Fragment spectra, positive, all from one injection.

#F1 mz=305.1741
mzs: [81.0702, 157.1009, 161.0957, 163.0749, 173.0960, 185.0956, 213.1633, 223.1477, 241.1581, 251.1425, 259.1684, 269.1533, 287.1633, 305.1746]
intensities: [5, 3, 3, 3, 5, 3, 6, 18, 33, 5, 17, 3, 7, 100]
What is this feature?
Fragment formulas: 287.1633 C18H23O3+, 259.1684 C17H23O2+, 241.1581 C17H21O+, 223.1477 C17H19+, 213.1633 C16H21+, 173.0960 C12H13O+. Ion C18H25O4+, likely [M+H]+ of C18H24O4; structure open. Confidence 0.82. Retention 13.0 min.

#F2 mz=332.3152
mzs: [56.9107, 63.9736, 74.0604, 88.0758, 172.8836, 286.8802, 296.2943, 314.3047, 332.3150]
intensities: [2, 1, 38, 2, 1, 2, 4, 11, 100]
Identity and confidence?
Fragment formulas: 314.3047 C19H40NO2+, 296.2943 C19H38NO+, 88.0758 C4H10NO+, 74.0604 C3H8NO+. Ion C19H42NO3+, likely [M+H]+ of C19H41NO3; structure open. Confidence 0.99. Retention 14.2 min.
Structure candidates for C19H41NO3 [M+H]+, most likely first: 2-(methylamino)octadecane-1,3,4-triol, CCCCCCCCCCCCCCC(O)C(O)C(CO)NC: 0.16 | none of these: 0.84

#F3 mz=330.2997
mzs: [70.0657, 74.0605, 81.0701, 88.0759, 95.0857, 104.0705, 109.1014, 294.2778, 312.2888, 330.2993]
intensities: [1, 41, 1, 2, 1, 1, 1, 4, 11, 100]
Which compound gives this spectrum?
Fragment formulas: 312.2888 C19H38NO2+, 294.2778 C19H36NO+, 88.0759 C4H10NO+, 74.0605 C3H8NO+. Ion formula C19H40NO3+; adduct and structure open. Confidence 1.00. Retention 13.5 min.

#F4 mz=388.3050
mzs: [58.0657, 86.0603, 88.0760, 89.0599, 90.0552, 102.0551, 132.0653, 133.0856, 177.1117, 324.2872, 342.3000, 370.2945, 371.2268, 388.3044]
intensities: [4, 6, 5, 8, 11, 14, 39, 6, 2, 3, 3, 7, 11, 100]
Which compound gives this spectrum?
Fragments: 370.2945 C21H40NO4+, 132.0653 C5H10NO3+, 102.0551 C4H8NO2+, 90.0552 C3H8NO2+. Ion formula C21H42NO5+; adduct and structure open. Confidence 0.96. Retention 13.9 min.

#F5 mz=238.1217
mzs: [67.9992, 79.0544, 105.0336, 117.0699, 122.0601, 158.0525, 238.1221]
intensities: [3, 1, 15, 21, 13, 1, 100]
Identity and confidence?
Assigned ions: 122.0601 C7H8NO+, 117.0699 C9H9+, 105.0336 C7H5O+, 79.0544 C6H7+. Ion formula C16H16NO+; adduct and structure open. Possibly formed in the source. Confidence 0.93. Retention 14.6 min.

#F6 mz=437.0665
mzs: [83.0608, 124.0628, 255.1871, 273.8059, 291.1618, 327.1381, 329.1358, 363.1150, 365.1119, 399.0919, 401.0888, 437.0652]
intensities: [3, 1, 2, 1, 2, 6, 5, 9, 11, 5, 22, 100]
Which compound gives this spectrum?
Unknown. Retention 13.0 min.

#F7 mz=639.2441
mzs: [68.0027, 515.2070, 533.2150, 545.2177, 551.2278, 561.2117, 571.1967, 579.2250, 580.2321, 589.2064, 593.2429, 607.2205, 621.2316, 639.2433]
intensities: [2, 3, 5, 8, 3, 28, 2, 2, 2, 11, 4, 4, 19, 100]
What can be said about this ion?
Peaks explained: 589.2064 C34H29N4O6+, 571.1967 C34H27N4O5+, 561.2117 C33H29N4O5+, 551.2278 C32H31N4O5+. Ion C35H35N4O8+, likely [M+H]+ of C35H34N4O8; structure open. Likely class: Tetrapyrroles and derivatives. Confidence 0.94. Retention 14.0 min.

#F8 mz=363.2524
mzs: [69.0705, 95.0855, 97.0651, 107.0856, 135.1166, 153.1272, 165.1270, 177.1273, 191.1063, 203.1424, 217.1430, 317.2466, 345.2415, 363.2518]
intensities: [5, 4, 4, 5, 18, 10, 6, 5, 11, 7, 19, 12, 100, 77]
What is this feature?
Fragment formulas: 345.2415 C22H33O3+, 217.1430 C11H21O4+, 135.1166 C10H15+. Ion formula C22H35O4+; adduct and structure open. Likely class: Organooxygen compounds. Confidence 1.00. Retention 14.9 min.

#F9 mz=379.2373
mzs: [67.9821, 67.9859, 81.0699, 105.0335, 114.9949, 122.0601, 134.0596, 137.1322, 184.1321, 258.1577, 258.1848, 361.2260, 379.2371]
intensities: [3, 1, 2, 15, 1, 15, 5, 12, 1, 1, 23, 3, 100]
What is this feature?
Assigned ions: 258.1848 C17H24NO+, 122.0601 C7H8NO+, 105.0335 C7H5O+. Ion C24H31N2O2+, likely [M+H]+ of C24H30N2O2; structure open. Likely class: Benzene and substituted derivatives. Confidence 0.93. Retention 13.3 min.
Structure candidates for C24H30N2O2 [M+H]+, most likely first: N-[(5-benzamido-1,3,3-trimethylcyclohexyl)methyl]benzamide, CC1(C)CC(NC(=O)c2ccccc2)CC(C)(CNC(=O)c2ccccc2)C1: 0.36 | N-[4-(2-benzamidopropan-2-yl)-1-methylcyclohexyl]benzamide, CC1(NC(=O)c2ccccc2)CCC(C(C)(C)NC(=O)c2ccccc2)CC1: 0.04 | none of these: 0.60

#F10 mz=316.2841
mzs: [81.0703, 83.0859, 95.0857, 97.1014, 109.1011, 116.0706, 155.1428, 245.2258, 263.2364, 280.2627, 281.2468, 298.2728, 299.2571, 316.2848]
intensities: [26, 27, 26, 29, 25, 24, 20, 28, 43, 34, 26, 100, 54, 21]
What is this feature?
Fragment formulas: 299.2571 C18H35O3+, 298.2728 C18H36NO2+, 280.2627 C18H34NO+, 263.2364 C18H31O+, 245.2258 C18H29+, 97.1014 C7H13+. Ion formula C18H38NO3+; adduct and structure open. Confidence 1.00. Retention 13.2 min.

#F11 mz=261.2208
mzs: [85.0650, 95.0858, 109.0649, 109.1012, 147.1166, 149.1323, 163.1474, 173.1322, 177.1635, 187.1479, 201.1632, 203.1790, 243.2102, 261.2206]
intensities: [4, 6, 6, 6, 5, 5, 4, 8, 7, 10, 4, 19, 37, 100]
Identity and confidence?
Peaks explained: 243.2102 C18H27+, 203.1790 C15H23+, 187.1479 C14H19+, 173.1322 C13H17+. Ion formula C18H29O+; adduct and structure open. Confidence 1.00. Retention 14.5 min.

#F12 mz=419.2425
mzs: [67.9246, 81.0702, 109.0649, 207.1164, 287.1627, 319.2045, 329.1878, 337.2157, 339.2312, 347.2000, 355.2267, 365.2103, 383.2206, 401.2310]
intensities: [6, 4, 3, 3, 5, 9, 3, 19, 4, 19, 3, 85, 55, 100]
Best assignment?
Fragment formulas: 401.2310 C24H33O5+, 383.2206 C24H31O4+, 365.2103 C24H29O3+, 347.2000 C24H27O2+, 337.2157 C23H29O2+, 319.2045 C23H27O+. Ion formula C24H35O6+; adduct and structure open. Confidence 0.96. Retention 13.1 min.

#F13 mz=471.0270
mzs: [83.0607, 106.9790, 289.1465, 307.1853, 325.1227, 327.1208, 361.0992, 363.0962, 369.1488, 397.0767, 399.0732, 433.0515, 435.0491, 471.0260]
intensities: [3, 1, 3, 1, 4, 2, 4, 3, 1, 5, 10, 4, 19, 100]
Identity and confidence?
No confident match or formula. Retention 13.2 min.

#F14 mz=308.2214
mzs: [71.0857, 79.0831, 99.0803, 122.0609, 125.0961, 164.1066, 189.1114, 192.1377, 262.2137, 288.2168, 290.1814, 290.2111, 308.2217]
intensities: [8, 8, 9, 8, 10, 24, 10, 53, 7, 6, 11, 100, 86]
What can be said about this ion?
Fragments: 290.2111 C18H28NO2+, 192.1377 C12H18NO+. Ion C18H30NO3+, likely [M+H]+ of C18H29NO3; structure open. Confidence 0.94. Retention 14.7 min.
Structure candidates for C18H29NO3 [M+H]+, most likely first: CCCCCc1ccc(C(=O)CCCCCCCC(=O)O)[nH]1 (in silico): 0.18 | none of these: 0.82

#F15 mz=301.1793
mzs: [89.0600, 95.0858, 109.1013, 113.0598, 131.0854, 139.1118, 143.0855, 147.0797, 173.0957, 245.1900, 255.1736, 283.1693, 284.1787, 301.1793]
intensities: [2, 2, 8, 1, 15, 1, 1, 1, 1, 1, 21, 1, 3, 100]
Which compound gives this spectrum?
Assigned ions: 255.1736 C18H23O+, 131.0854 C10H11+, 109.1013 C8H13+. Ion formula C19H25O3+; adduct and structure open. Likely class: Prenol lipids. Confidence 1.00. Retention 13.0 min.

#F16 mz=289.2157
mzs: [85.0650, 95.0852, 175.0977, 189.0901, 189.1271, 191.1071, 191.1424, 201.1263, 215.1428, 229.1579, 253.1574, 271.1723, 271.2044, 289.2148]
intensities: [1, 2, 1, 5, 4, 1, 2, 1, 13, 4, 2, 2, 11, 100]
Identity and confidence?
Fragment formulas: 271.2044 C19H27O+, 229.1579 C16H21O+, 215.1428 C15H19O+, 189.0901 C12H13O2+. Ion formula C19H29O2+; adduct and structure open. Confidence 1.00. Retention 14.6 min.

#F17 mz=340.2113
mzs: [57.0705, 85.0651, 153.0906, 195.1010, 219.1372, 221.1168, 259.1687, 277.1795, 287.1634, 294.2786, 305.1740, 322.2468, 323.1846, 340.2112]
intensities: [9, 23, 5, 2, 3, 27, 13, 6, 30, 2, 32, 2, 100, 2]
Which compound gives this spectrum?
Peaks explained: 323.1846 C18H27O5+, 305.1740 C18H25O4+, 287.1634 C18H23O3+, 259.1687 C17H23O2+, 221.1168 C13H17O3+, 85.0651 C5H9O+. Ion C18H30NO5+, likely [M+NH4]+ of C18H26O5; structure open. Confidence 0.97. Retention 13.3 min.

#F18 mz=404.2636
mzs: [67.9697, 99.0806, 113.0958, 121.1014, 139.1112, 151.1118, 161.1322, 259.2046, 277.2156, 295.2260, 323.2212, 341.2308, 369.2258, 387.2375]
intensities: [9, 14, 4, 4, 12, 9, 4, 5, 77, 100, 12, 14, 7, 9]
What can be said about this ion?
Fragments: 295.2260 C18H31O3+, 277.2156 C18H29O2+, 99.0806 C6H11O+. Ion C20H38NO7+, likely [M+NH4]+ of C20H34O7; structure open. Confidence 0.90. Retention 14.3 min.

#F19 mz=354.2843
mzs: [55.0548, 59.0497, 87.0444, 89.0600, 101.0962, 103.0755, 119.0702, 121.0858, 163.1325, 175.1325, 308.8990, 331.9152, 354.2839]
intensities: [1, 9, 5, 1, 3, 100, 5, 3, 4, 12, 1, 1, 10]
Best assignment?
Assigned ions: 175.1325 C9H19O3+, 103.0755 C5H11O2+. Ion C17H40NO6+, likely [M+NH4]+ of C17H36O6; structure open. Likely class: Organooxygen compounds. Confidence 0.94. Retention 14.1 min.
Structure candidates for C17H36O6 [M+NH4]+, most likely first: CCCCOCCOCCOCOCCOCCOCCCC: 0.42 | none of these: 0.58

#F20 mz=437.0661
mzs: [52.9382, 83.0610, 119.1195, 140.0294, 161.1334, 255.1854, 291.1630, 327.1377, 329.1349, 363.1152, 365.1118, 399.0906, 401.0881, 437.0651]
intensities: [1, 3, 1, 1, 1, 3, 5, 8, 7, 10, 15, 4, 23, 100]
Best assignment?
No confident match or formula. Retention 13.2 min.

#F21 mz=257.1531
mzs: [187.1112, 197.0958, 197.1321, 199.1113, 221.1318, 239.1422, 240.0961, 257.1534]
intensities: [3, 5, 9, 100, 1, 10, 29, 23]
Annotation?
Ion formula C17H21O2+; adduct and structure open. Confidence 0.99. Retention 13.1 min.

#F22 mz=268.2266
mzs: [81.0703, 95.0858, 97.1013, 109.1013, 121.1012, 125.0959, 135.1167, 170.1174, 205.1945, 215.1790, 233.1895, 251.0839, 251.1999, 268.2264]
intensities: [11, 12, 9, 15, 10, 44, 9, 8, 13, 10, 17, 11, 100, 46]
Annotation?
Assigned ions: 251.1999 C16H27O2+, 233.1895 C16H25O+, 125.0959 C8H13O+, 109.1013 C8H13+. Ion formula C16H30NO2+; adduct and structure open. Confidence 0.99. Retention 13.5 min.

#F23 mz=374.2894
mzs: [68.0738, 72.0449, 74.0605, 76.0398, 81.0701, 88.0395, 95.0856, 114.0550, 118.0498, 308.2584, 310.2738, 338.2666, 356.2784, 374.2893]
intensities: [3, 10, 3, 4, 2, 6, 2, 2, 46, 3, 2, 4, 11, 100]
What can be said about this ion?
Fragment formulas: 356.2784 C20H38NO4+, 118.0498 C4H8NO3+, 88.0395 C3H6NO2+, 72.0449 C3H6NO+. Ion C20H40NO5+, likely [M+H]+ of C20H39NO5; structure open. Confidence 0.88. Retention 13.7 min.

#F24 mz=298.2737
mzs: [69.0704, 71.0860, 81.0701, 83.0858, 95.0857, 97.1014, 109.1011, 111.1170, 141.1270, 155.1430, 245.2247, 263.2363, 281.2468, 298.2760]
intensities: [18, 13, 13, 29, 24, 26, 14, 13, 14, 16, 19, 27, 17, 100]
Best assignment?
Unassigned. Retention 13.2 min.

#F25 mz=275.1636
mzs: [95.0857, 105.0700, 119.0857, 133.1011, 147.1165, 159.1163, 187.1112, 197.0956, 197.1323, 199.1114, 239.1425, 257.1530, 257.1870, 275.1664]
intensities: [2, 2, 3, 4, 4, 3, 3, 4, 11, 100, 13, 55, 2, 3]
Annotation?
Ion formula C17H23O3+; adduct and structure open. Confidence 1.00. Retention 13.2 min.

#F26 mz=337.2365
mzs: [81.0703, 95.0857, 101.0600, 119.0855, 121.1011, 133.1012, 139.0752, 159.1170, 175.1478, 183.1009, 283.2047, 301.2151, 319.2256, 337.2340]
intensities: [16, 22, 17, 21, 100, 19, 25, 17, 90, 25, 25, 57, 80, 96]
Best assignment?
Unassigned. Retention 13.2 min.

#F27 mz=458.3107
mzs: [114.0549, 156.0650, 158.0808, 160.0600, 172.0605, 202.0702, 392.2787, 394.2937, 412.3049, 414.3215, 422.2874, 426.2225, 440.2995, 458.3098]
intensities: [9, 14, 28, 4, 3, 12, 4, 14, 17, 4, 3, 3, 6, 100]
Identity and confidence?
Fragments: 412.3049 C23H42NO5+, 158.0808 C7H12NO3+, 156.0650 C7H10NO3+. Ion formula C24H44NO7+; adduct and structure open. Confidence 0.98. Retention 13.6 min.

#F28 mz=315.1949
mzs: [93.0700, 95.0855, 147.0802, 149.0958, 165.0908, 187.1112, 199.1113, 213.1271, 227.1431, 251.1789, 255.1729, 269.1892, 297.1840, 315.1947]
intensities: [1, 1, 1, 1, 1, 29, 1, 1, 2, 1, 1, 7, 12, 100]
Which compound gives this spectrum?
Tentative: 1,4a-dimethyl-9-oxo-7-propan-2-yl-3,4,10,10a-tetrahydro-2H-phenanthrene-1-carboxylic acid (C20H26O3, [M+H]+), CC(C)c1ccc2c(c1)C(=O)CC1C(C)(C(=O)O)CCCC21C, or a close isomer. Compound class: Lipids and lipid-like molecules / Prenol lipids. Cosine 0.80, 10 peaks. Retention 14.7 min.

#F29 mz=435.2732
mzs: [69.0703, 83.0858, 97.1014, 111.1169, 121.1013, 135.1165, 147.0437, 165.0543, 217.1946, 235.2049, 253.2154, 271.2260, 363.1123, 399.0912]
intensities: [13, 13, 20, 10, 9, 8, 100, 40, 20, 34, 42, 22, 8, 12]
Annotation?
Ion formula C25H39O6+; adduct and structure open. Confidence 0.98. Retention 13.2 min.

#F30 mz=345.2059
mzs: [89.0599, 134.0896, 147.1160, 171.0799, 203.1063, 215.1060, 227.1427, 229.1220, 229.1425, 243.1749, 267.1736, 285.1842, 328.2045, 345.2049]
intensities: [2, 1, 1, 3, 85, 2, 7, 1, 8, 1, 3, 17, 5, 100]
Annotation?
Main product ions: 285.1842 C19H25O2+, 203.1063 C13H15O2+. Ion formula C21H29O4+; adduct and structure open. Likely class: Prenol lipids. Confidence 1.00. Retention 13.1 min.

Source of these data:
Organism: Solanum
MS platform: Q Exactive Plus
Preparation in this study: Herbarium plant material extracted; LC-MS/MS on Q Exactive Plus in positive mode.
Material: herbarium plant specimen
Method: positive mode, Q Exactive Plus
Project: RFA Herbarium Solanum samples 2018
Keywords: Solanum, Herbarium
MassIVE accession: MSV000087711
